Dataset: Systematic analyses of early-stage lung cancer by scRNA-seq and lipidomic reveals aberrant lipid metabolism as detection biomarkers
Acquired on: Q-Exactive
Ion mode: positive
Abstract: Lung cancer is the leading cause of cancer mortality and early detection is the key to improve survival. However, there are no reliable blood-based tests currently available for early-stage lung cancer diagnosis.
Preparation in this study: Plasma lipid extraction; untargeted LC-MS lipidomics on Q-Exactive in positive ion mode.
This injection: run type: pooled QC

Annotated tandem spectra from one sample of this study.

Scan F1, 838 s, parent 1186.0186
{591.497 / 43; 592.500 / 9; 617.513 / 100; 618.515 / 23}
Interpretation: No confident match or formula.

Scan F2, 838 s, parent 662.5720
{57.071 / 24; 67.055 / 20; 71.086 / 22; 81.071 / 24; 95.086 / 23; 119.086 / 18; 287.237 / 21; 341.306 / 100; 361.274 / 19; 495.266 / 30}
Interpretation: Level 3: DG 18:0_20:4 | C41H72O5 | [M+NH4]+. Chain lengths come from the fragments; sn-positions and double-bond positions are open.
Peaks:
  57.071 C4H9+
  67.055 C5H7+
  71.086 C5H11+
  81.071 C6H9+
  95.086 C7H11+
  119.086 C9H11+
  287.237 C20H31O+
  341.306 C21H41O3+
  361.274 C23H37O3+

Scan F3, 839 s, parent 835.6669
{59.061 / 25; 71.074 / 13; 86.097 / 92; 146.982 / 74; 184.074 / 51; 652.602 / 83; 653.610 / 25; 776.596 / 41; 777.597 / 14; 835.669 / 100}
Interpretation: Ion formula C47H93N2NaO6P+; adduct and structure open. Class: Sphingolipids.
Peaks:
  59.061 C2H7N2+
  86.097 C5H12N+
  776.596 C44H84NNaO6P+
  835.669 C47H93N2NaO6P+ (precursor)

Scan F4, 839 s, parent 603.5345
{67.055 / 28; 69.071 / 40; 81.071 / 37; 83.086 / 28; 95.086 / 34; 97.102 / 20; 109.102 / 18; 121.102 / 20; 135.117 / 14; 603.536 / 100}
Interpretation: Likely formula C39H72O5 ([M+H-H2O]+, ion C39H71O4+). Class: Glycerolipids.
Peaks:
  67.055 C5H7+
  69.071 C5H9+
  81.071 C6H9+
  83.086 C6H11+
  95.086 C7H11+
  97.102 C7H13+
  109.102 C8H13+
  121.102 C9H13+
  135.117 C10H15+
  603.536 C39H71O4+ (precursor)

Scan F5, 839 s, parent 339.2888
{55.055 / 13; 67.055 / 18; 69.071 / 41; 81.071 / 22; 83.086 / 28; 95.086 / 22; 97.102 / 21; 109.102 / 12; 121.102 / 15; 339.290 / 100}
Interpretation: Ion formula C21H39O3+; adduct and structure open. Class: Glycerolipids. May be an in-source fragment.
Peaks:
  55.055 C4H7+
  67.055 C5H7+
  69.071 C5H9+
  81.071 C6H9+
  83.086 C6H11+
  95.086 C7H11+
  97.102 C7H13+
  109.102 C8H13+
  121.102 C9H13+
  339.290 C21H39O3+ (precursor)

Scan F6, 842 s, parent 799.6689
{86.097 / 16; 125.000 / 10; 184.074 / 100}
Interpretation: Fragments are those of a sphingomyelin. Mass fits SM 41:2;O2, C46H91N2O6P, as [M+H]+. Sum composition; the individual chains are not resolved.
Peaks:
  86.097 C5H12N+
  125.000 C2H6O4P+

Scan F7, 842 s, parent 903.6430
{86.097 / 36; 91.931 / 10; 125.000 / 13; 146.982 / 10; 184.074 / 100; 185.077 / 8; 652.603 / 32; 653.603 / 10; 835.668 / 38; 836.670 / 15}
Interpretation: No confident match or formula.

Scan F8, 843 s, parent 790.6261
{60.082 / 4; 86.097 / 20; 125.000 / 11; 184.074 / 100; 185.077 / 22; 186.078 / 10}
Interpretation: Ion formula C44H89NO8P+; adduct and structure open. Class: Glycerophospholipids.
Peaks:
  60.082 C3H10N+
  86.097 C5H12N+
  125.000 C2H6O4P+

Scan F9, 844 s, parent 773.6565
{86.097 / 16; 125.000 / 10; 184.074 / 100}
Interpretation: Lipid: SM 39:1;O2 (C44H89N2O6P, [M+H]+). Sum composition; the individual chains are not resolved.
Peaks:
  86.097 C5H12N+
  125.000 C2H6O4P+

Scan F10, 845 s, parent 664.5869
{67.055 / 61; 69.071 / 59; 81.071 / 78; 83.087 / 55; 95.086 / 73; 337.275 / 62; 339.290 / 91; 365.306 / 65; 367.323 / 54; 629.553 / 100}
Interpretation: Ion formula C41H78NO5+; adduct and structure open. Class: Glycerolipids.
Peaks:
  67.055 C5H7+
  69.071 C5H9+
  81.071 C6H9+
  83.087 C6H11+
  95.086 C7H11+
  337.275 C21H37O3+
  339.290 C21H39O3+
  365.306 C23H41O3+
  367.323 C23H43O3+
  629.553 C41H73O4+

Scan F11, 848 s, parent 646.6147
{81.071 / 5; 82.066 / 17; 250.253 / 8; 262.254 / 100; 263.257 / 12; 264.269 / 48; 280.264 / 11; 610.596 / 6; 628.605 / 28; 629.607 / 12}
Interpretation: ceramide; Cer 42:3;O2; C42H79NO3; [M+H]+. Only the total of carbons and double bonds is known.
Peaks:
  81.071 C6H9+
  82.066 C5H8N+
  250.253 C17H32N+
  262.254 C18H32N+
  264.269 C18H34N+
  280.264 C18H34NO+
  610.596 C42H76NO+
  628.605 C42H78NO2+

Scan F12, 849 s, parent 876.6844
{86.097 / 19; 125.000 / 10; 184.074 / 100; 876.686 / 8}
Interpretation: ether phosphatidylcholine; PC O-44:6; C52H94NO7P; [M+H]+.
Peaks:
  86.097 C5H12N+
  125.000 C2H6O4P+
  876.686 C52H95NO7P+ (precursor)

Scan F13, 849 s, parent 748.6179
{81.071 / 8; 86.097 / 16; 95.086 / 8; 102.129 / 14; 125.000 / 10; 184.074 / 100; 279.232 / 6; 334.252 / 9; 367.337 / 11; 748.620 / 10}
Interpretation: Level 3: PC O-34:0 | C42H86NO7P | [M+H]+.
Peaks:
  81.071 C6H9+
  86.097 C5H12N+
  95.086 C7H11+
  102.129 C6H16N+
  125.000 C2H6O4P+
  279.232 C18H31O2+
  334.252 C17H37NO3P+
  367.337 C27H43+
  748.620 C42H87NO7P+ (precursor)

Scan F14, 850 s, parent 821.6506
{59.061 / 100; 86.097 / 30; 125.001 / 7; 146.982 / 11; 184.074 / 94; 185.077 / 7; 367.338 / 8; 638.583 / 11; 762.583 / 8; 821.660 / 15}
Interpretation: Ion formula C46H91N2NaO6P+; adduct and structure open.
Peaks:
  59.061 C2H7N2+
  86.097 C5H12N+
  762.583 C43H82NNaO6P+
  821.660 C46H91N2NaO6P+ (precursor)

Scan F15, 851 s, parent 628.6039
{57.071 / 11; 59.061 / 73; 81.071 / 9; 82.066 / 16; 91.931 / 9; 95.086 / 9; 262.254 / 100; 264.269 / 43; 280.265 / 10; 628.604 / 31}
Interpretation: Ion formula C42H78NO2+; adduct and structure open.
Peaks:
  57.071 C4H9+
  81.071 C6H9+
  82.066 C5H8N+
  95.086 C7H11+
  262.254 C18H32N+
  264.269 C18H34N+
  280.265 C18H34NO+
  628.604 C42H78NO2+ (precursor)

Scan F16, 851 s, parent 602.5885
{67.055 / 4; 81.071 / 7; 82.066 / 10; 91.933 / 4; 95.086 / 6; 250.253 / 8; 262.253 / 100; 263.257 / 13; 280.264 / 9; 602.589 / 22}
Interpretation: Ion formula C40H76NO2+; adduct and structure open. Class: Fatty Acyls.
Peaks:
  67.055 C5H7+
  81.071 C6H9+
  82.066 C5H8N+
  95.086 C7H11+
  250.253 C17H32N+
  262.253 C18H32N+
  280.264 C18H34NO+
  602.589 C40H76NO2+ (precursor)

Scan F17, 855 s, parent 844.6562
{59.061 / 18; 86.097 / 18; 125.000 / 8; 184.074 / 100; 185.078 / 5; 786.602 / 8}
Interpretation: Ion formula C49H92NNaO6P+; adduct and structure open. Another ion of the same compound would help confirm this.
Peaks:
  86.097 C5H12N+

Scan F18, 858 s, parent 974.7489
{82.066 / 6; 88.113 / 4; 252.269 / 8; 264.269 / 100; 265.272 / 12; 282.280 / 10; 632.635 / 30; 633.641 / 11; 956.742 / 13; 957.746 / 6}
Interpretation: Likely formula C54H103NO13 ([M+H]+, ion C54H104NO13+). Class: Sphingolipids.
Peaks:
  82.066 C5H8N+
  88.113 C5H14N+
  252.269 C17H34N+
  264.269 C18H34N+
  282.280 C18H36NO+
  632.635 C42H82NO2+
  956.742 C54H102NO12+

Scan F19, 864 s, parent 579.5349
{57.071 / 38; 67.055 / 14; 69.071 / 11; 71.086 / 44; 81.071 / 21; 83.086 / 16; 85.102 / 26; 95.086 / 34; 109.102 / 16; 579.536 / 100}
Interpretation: Ion formula C37H71O4+; adduct and structure open. Class: Glycerolipids.
Peaks:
  57.071 C4H9+
  67.055 C5H7+
  69.071 C5H9+
  71.086 C5H11+
  81.071 C6H9+
  83.086 C6H11+
  85.102 C6H13+
  95.086 C7H11+
  109.102 C8H13+
  579.536 C37H71O4+ (precursor)

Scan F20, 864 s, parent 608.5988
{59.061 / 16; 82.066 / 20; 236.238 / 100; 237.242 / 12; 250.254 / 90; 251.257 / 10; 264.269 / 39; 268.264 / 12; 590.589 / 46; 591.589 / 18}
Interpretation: Lipid: Cer 39:1;O2 (C39H77NO3, [M+H]+).
Peaks:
  82.066 C5H8N+
  236.238 C16H30N+
  250.254 C17H32N+
  264.269 C18H34N+
  268.264 C17H34NO+
  590.589 C39H76NO2+
